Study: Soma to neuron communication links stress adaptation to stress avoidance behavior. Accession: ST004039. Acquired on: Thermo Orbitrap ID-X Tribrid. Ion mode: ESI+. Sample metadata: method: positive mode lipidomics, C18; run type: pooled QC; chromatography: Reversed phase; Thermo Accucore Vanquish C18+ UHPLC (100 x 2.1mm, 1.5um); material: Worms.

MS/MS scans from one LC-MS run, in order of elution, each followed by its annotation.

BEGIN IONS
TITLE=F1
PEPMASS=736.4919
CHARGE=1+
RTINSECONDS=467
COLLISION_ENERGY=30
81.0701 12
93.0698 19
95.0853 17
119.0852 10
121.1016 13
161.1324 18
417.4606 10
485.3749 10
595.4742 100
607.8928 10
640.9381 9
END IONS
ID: phosphatidylethanolamine; PE 36:6; C41H70NO8P; [M+H]+.

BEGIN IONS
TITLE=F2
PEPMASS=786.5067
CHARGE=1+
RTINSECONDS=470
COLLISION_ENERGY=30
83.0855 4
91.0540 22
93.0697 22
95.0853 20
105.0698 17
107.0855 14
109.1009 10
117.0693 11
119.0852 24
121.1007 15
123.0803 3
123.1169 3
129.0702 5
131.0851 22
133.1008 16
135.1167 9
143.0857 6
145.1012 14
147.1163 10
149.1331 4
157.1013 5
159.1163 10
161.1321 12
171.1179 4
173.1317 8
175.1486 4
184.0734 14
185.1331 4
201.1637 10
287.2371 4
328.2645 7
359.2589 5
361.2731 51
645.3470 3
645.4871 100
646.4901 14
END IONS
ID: Composition C45H73NO8P+; not identified further. Class: Glycerophospholipids. (p = 1.00)

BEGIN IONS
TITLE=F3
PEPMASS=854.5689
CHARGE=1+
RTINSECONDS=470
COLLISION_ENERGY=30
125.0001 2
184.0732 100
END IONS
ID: Lipid PC 42:10 (C50H80NO8P, [M+H]+); chains and positions are not fixed. (p = 0.96)

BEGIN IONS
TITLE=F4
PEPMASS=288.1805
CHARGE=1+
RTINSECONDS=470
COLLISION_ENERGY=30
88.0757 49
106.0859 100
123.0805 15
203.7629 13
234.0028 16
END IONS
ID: Composition C14H26NO5+; not identified further. (p = 0.98)

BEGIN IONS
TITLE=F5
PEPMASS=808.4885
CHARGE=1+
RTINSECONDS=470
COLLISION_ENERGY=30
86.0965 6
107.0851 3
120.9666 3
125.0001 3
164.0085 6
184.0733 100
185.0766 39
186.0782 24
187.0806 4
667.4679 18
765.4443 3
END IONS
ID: Composition C45H72NNaO8P+; not identified further. Class: Glycerophospholipids. This ion alone may not settle the call. (p = 0.98)

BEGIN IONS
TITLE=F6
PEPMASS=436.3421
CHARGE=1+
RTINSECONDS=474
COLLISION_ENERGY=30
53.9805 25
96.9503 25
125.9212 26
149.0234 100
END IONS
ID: Composition C26H46NO4+; not identified further. Class: Benzene and substituted derivatives. (p = 0.98)

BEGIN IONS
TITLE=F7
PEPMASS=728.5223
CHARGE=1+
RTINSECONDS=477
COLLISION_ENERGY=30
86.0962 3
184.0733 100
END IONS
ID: Lipid PC 32:3 (C40H74NO8P, [M+H]+); chains and positions are not fixed. (p = 0.97)

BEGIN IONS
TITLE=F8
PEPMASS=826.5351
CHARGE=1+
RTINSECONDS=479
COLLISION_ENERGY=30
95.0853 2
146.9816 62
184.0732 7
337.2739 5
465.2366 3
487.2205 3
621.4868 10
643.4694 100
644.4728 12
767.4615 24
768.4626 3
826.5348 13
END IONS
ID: Ion C46H78NNaO8P+, likely [M+Na]+ of C46H78NO8P; structure open. Class: Glycerophospholipids. (p = 0.99)
